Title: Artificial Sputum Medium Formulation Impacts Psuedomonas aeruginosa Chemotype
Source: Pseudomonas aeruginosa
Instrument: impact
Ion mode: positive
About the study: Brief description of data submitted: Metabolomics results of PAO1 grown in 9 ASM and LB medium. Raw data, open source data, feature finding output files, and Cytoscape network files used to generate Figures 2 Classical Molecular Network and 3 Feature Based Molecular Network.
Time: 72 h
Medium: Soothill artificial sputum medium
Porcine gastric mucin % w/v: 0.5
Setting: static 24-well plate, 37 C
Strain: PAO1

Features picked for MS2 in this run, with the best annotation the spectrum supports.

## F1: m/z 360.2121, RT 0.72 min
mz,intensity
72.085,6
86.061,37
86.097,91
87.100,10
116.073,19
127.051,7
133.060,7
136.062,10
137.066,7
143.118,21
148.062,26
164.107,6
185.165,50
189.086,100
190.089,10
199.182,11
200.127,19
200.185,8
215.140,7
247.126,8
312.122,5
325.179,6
Likely formula C16H29N3O6 ([M+H]+, ion C16H30N3O6+). Confidence 0.91.
Annotated peaks: 86.061 C4H8NO+; 86.097 C5H12N+; 127.051 C5H7N2O2+; 133.060 C4H9N2O3+; 143.118 C7H15N2O+; 164.107 C10H14NO+; 185.165 C10H21N2O+; 189.086 C7H13N2O4+; 200.127 C10H18NO3+

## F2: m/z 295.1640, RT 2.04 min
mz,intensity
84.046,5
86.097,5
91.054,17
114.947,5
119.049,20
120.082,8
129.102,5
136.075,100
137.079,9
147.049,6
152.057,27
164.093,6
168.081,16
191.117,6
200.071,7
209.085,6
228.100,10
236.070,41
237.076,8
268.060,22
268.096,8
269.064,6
Likely formula C15H22N2O4 ([M+H]+, ion C15H23N2O4+). Confidence 0.96.
Annotated peaks: 86.097 C5H12N+; 91.054 C7H7+; 119.049 C8H7O+; 129.102 C6H13N2O+; 136.075 C8H10NO+; 152.057 C7H8N2O2+•; 168.081 C12H10N+; 191.117 C11H15N2O+; 200.071 C12H10NO2+; 228.100 C14H14NO2+

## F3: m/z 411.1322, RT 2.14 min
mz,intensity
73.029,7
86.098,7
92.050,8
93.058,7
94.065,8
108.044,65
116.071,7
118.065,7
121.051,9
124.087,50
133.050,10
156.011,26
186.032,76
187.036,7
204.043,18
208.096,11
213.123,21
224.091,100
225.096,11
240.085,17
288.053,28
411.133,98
Likely formula C17H22N4O6S ([M+H]+, ion C17H23N4O6S+). Confidence 0.86.
Possible structures for C17H22N4O6S [M+H]+ (probability): Cc1cc(C)nc(NS(=O)(=O)c2ccc(NC3OCC(O)C(O)C3O)cc2)n1 (in silico) 17%; not listed 83%
Annotated peaks: 73.029 C3H5O2+; 92.050 C6H6N+; 94.065 C6H8N+; 108.044 C6H6NO+; 116.071 C5H10NO2+; 118.065 C8H8N+; 121.051 C5H5N4+; 124.087 C6H10N3+; 156.011 C6H6NO2S+; 208.096 C11H14NO3+; 213.123 C10H17N2O3+; 224.091 C11H14NO4+; 240.085 C11H14NO5+; 288.053 C11H14NO6S+; 411.133 C17H23N4O6S+ (precursor)

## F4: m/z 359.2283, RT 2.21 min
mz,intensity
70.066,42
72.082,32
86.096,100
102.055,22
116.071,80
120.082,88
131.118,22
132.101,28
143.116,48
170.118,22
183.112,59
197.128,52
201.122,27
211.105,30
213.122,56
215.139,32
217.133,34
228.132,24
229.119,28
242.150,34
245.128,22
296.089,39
Likely formula C16H30N4O5 ([M+H]+, ion C16H31N4O5+). Confidence 0.92.
Annotated peaks: 70.066 C4H8N+; 86.096 C5H12N+; 102.055 C4H8NO2+; 116.071 C5H10NO2+; 131.118 C6H15N2O+; 132.101 C6H14NO2+; 170.118 C9H16NO2+; 183.112 C9H15N2O2+; 197.128 C10H17N2O2+; 201.122 C9H17N2O3+; 213.122 C10H17N2O3+; 215.139 C10H19N2O3+; 217.133 C13H17N2O+; 228.132 C10H18N3O3+; 229.119 C10H17N2O4+; 242.150 C11H20N3O3+; 245.128 C14H17N2O2+

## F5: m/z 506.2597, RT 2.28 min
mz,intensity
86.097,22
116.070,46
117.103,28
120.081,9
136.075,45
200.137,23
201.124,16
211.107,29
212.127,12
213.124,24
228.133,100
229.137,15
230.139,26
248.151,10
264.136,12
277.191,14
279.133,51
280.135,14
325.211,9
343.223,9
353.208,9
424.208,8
Likely formula C24H35N5O7 ([M+H]+, ion C24H36N5O7+). Confidence 0.93.
Possible structures for C24H35N5O7 [M+H]+ (probability): CC(C)C(N)C(=O)NC(CCC(N)=O)C(=O)NC(Cc1ccc(O)cc1)C(=O)N1CCCC1C(=O)O (in silico) 22%; not listed 78%
Annotated peaks: 86.097 C5H12N+; 116.070 C5H10NO2+; 117.103 C5H13N2O+; 120.081 C8H10N+; 136.075 C8H10NO+; 200.137 C9H18N3O2+; 201.124 C9H17N2O3+; 211.107 C10H15N2O3+; 212.127 C11H18NO3+; 213.124 C10H17N2O3+; 228.133 C10H18N3O3+; 248.151 C12H18N5O+; 277.191 C16H25N2O2+; 279.133 C14H19N2O4+; 325.211 C17H29N2O4+; 343.223 C17H31N2O5+; 424.208 C20H30N3O7+

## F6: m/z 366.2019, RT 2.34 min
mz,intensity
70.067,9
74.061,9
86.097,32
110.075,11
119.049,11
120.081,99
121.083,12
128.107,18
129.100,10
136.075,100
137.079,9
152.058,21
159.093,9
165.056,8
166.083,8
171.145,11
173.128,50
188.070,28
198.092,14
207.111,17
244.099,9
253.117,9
Likely formula C18H27N3O5 ([M+H]+, ion C18H28N3O5+). Confidence 0.91.
Possible structures for C18H27N3O5 [M+H]+ (probability): Leu-Ser-Phe, CC(C)CC(N)C(=O)NC(CO)C(=O)NC(Cc1ccccc1)C(=O)O 6%; Leu-Phe-Ser, CC(C)CC(N)C(=O)NC(Cc1ccccc1)C(=O)NC(CO)C(=O)O 4%; Tyr-Ala-Leu, CC(C)CC(NC(=O)C(C)NC(=O)C(N)Cc1ccc(O)cc1)C(=O)O 3%; not listed 87%
Annotated peaks: 86.097 C5H12N+; 119.049 C8H7O+; 120.081 C8H10N+; 128.107 C7H14NO+; 136.075 C8H10NO+; 152.058 C7H8N2O2+•; 166.083 C4H12N3O4+; 173.128 C8H17N2O2+; 188.070 C11H10NO2+; 198.092 C13H12NO+; 207.111 C11H15N2O2+; 253.117 C12H17N2O4+

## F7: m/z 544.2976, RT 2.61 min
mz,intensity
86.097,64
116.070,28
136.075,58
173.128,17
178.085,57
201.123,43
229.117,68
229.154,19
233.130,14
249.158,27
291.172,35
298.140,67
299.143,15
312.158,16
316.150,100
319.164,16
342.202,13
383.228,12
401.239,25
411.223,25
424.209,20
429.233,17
Likely formula C24H41N5O9 ([M+H]+, ion C24H42N5O9+). Likely class: Polypeptides. Confidence 0.93.
Possible structures for C24H41N5O9 [M+H]+ (probability): CCC(C)C(NC(=O)C(CC(=O)O)NC(=O)C(CO)NC(=O)C(N)CC(C)C)C(=O)N1CCCC1C(=O)O (in silico) 8%; CCC(C)C(NC(=O)C(N)CC(=O)O)C(=O)NC(CO)C(=O)NC(C(=O)N1CCCC1C(=O)O)C(C)CC (in silico) 3%; not listed 89%
Annotated peaks: 86.097 C5H12N+; 116.070 C5H10NO2+; 136.075 C8H10NO+; 173.128 C8H17N2O2+; 178.085 C10H12NO2+; 201.123 C9H17N2O3+; 229.117 C10H17N2O4+; 229.154 C11H21N2O3+; 233.130 C18H17+; 298.140 C13H20N3O5+; 312.158 C16H24O6+•; 316.150 C13H22N3O6+; 319.164 C17H23N2O4+; 342.202 C16H28N3O5+; 401.239 C18H33N4O6+; 411.223 C19H31N4O6+; 429.233 C19H33N4O7+

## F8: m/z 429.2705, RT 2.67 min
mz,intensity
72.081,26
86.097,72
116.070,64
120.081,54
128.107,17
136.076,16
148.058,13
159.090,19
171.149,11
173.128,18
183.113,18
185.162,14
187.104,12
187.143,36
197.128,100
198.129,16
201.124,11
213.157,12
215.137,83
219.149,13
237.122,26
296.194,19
Composition C20H37N4O6+; not identified further. Confidence 0.92.
Annotated peaks: 72.081 C4H10N+; 86.097 C5H12N+; 116.070 C5H10NO2+; 120.081 C8H10N+; 128.107 C7H14NO+; 136.076 C8H10NO+; 159.090 C10H11N2+; 171.149 C9H19N2O+; 173.128 C8H17N2O2+; 183.113 C9H15N2O2+; 187.143 C9H19N2O2+; 197.128 C10H17N2O2+; 201.124 C9H17N2O3+; 215.137 C10H19N2O3+; 219.149 C13H19N2O+; 237.122 C12H17N2O3+

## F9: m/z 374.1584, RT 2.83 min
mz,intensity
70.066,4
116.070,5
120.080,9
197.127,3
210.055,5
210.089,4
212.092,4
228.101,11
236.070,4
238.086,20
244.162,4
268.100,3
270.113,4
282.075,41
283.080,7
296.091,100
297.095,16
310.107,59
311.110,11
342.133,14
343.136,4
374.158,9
Likely formula C20H23NO6 ([M+H]+, ion C20H24NO6+). Confidence 0.92.
Annotated peaks: 116.070 C5H10NO2+; 120.080 C8H10N+; 210.055 C13H8NO2+; 228.101 C14H14NO2+; 238.086 C15H12NO2+; 296.091 C17H14NO4+; 310.107 C18H16NO4+; 342.133 C19H20NO5+; 374.158 C20H24NO6+ (precursor)

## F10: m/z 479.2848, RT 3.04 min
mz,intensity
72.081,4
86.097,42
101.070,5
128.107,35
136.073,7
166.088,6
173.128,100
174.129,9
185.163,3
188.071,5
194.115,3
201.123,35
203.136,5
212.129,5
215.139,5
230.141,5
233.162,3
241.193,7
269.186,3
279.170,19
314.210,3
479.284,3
Likely formula C24H38N4O6 ([M+H]+, ion C24H39N4O6+). Confidence 0.95.
Possible structures for C24H38N4O6 [M+H]+ (probability): CCC(C)C(NC(=O)C(NC(=O)C(N)C(C)O)C(C)C)C(=O)NC(Cc1ccccc1)C(=O)O (in silico) 14%; CC(C)CC(NC(=O)C(NC(=O)C(N)C(C)O)C(C)C)C(=O)NC(Cc1ccccc1)C(=O)O (in silico) 5%; not listed 81%
Annotated peaks: 72.081 C4H10N+; 86.097 C5H12N+; 101.070 C4H9N2O+; 128.107 C7H14NO+; 173.128 C8H17N2O2+; 188.071 C11H10NO2+; 201.123 C9H17N2O3+; 212.129 C11H18NO3+; 215.139 C10H19N2O3+; 241.193 C18H25+; 279.170 C15H23N2O3+; 479.284 C24H39N4O6+ (precursor)

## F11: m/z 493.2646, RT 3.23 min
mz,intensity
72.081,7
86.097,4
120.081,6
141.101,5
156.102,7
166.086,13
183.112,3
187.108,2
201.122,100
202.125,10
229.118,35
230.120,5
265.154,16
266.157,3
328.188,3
Likely formula C24H36N4O7 ([M+H]+, ion C24H37N4O7+). Confidence 0.94.
Possible structures for C24H36N4O7 [M+H]+ (probability): CCC(C)C(NC(=O)C(N)CC(=O)O)C(=O)NC(C(=O)NC(Cc1ccccc1)C(=O)O)C(C)C (in silico) 8%; CC(C)CC(NC(=O)C(N)CC(=O)O)C(=O)NC(C(=O)NC(Cc1ccccc1)C(=O)O)C(C)C (in silico) 3%; not listed 89%
Annotated peaks: 72.081 C4H10N+; 120.081 C8H10N+; 141.101 C7H13N2O+; 156.102 C8H14NO2+; 166.086 C9H12NO2+; 201.122 C9H17N2O3+; 229.118 C10H17N2O4+; 265.154 C14H21N2O3+

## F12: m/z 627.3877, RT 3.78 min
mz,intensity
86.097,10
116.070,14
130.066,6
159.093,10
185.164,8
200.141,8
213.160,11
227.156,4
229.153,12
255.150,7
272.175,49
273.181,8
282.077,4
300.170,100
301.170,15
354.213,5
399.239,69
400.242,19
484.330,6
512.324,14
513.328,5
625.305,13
Likely formula C33H50N6O6 ([M+H]+, ion C33H51N6O6+). Likely class: Polypeptides. Confidence 0.93.
Annotated peaks: 86.097 C5H12N+; 116.070 C5H10NO2+; 185.164 C10H21N2O+; 213.160 C11H21N2O2+; 229.153 C11H21N2O3+; 255.150 C16H19N2O+; 272.175 C16H22N3O+; 300.170 C17H22N3O2+; 301.170 C21H21N2+; 354.213 C16H28N5O4+; 399.239 C22H31N4O3+; 484.330 C32H42N3O+

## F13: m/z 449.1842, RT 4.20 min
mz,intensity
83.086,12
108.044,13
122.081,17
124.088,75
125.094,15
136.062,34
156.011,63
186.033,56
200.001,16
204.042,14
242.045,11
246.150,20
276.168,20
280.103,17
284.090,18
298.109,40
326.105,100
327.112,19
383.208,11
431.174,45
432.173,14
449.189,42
Likely formula C21H28N4O5S ([M+H]+, ion C21H29N4O5S+). Likely class: Benzene and substituted derivatives. Confidence 0.91.
Possible structures for C21H28N4O5S [M+H]+ (probability): Cc1cc(C)nc(NS(=O)(=O)c2ccc(NC(=O)CCCCCCCC(=O)O)cc2)n1 (in silico) 20%; not listed 80%
Annotated peaks: 83.086 C6H11+; 108.044 C6H6NO+; 122.081 C4H12NO3+; 136.062 C7H8N2O+•; 156.011 C6H6NO2S+; 200.001 C7H6NO4S+; 204.042 C6H10N3O3S+; 242.045 C13H8NO4+; 284.090 C16H14NO4+; 298.109 C14H20NO4S+; 326.105 C15H20NO5S+; 327.112 C13H19N4O4S+; 383.208 C21H27N4O3+; 431.174 C21H27N4O4S+; 449.189 C21H29N4O5S+ (precursor)

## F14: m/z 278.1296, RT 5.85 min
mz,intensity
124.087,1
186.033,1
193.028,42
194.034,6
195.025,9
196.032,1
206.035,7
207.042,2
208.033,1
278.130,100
Likely formula C16H20ClNO ([M+H]+, ion C16H21ClNO+). Likely class: Quinolines and derivatives. Confidence 1.00.
Annotated peaks: 193.028 C10H8ClNO+•; 206.035 C11H9ClNO+; 278.130 C16H21ClNO+ (precursor)

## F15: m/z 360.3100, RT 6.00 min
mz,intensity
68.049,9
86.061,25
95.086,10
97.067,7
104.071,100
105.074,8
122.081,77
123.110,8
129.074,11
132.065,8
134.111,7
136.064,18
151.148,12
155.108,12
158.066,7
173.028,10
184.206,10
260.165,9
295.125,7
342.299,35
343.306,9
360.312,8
Composition C20H42NO4+; not identified further. Confidence 0.98.
Annotated peaks: 68.049 C4H6N+; 95.086 C7H11+; 104.071 C4H10NO2+; 122.081 C4H12NO3+; 132.065 C5H10NO3+; 151.148 C11H19+; 184.206 C12H26N+; 342.299 C20H40NO3+; 360.312 C20H42NO4+ (precursor)

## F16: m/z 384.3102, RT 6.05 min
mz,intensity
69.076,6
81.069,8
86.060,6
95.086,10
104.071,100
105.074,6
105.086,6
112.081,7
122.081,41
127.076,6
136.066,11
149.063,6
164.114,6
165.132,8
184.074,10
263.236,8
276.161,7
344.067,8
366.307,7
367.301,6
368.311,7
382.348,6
Composition C22H42NO4+; not identified further. Confidence 0.97.
Annotated peaks: 81.069 C6H9+; 86.060 C4H8NO+; 95.086 C7H11+; 104.071 C4H10NO2+; 122.081 C4H12NO3+; 263.236 C18H31O+

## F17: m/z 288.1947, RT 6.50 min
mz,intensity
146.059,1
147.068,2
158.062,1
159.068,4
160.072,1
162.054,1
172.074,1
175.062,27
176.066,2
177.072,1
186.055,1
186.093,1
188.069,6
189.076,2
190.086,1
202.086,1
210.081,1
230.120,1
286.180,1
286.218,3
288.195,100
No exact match. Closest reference: 1-Methyl-2-nonylquinolin-4(1H)-one, CCCCCCCCCc1cc(=O)c2ccccc2n1C ([M+H]+ 286.2165), shifted by +1.9793 (+O -CH2). Likely C18H25NO2, observed as [M+H]+. The scaffold is a hypothesis.
Annotated peaks: 146.059 C9H8NO+; 159.068 C10H9NO+•; 162.054 C9H8NO2+; 172.074 C11H10NO+; 175.062 C10H9NO2+•; 188.069 C11H10NO2+; 202.086 C12H12NO2+; 288.195 C18H26NO2+ (precursor)

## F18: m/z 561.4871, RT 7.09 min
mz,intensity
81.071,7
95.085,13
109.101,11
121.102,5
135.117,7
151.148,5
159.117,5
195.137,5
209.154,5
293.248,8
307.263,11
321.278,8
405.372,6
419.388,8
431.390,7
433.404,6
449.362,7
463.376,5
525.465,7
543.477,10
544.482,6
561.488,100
Composition C36H65O4+; not identified further. Confidence 0.99.
Annotated peaks: 81.071 C6H9+; 95.085 C7H11+; 109.101 C8H13+; 121.102 C9H13+; 135.117 C10H15+; 151.148 C11H19+; 159.117 C12H15+; 195.137 C12H19O2+; 209.154 C13H21O2+; 293.248 C19H33O2+; 307.263 C20H35O2+; 321.278 C21H37O2+; 405.372 C27H49O2+; 419.388 C28H51O2+; 431.390 C29H51O2+; 433.404 C29H53O2+; 449.362 C28H49O4+; 463.376 C29H51O4+; 525.465 C36H61O2+; 543.477 C36H63O3+; 544.482 C36H64O3+•; 561.488 C36H65O4+ (precursor)

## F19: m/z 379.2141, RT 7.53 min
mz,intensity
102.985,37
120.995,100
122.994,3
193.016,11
Likely formula C18H34O6S ([M+H]+, ion C18H35O6S+). Confidence 0.90.
Possible structures for C18H34O6S [M+H]+ (probability): CCCCCCCCCCCCOC(=O)CCS(=O)(=O)CCC(=O)O (in silico) 22%; not listed 78%
Annotated peaks: 102.985 C3H3O2S+; 120.995 C3H5O3S+; 193.016 C6H9O5S+

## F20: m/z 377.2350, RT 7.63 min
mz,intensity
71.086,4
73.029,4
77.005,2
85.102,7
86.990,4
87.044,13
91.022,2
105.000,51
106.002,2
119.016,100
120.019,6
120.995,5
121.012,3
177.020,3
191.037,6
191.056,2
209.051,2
Likely formula C19H36O5S ([M+H]+, ion C19H37O5S+). Likely class: Carboxylic acids and derivatives. Confidence 0.91.
Annotated peaks: 71.086 C5H11+; 73.029 C3H5O2+; 85.102 C6H13+; 87.044 C4H7O2+; 105.000 C3H5O2S+; 119.016 C4H7O2S+; 120.995 C3H5O3S+; 191.037 C7H11O4S+

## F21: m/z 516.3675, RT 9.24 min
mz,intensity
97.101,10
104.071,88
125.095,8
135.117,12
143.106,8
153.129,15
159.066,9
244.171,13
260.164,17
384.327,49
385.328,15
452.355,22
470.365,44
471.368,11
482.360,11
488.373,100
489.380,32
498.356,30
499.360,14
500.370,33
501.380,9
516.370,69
The ion is best explained as C31H50NO5+.
Annotated peaks: 97.101 C7H13+; 104.071 C4H10NO2+; 125.095 C8H13O+; 135.117 C10H15+; 143.106 C8H15O2+; 159.066 C7H11O4+; 260.164 C16H22NO2+; 384.327 C26H42NO+; 470.365 C30H48NO3+; 488.373 C30H50NO4+; 498.356 C31H48NO4+; 516.370 C31H50NO5+ (precursor)
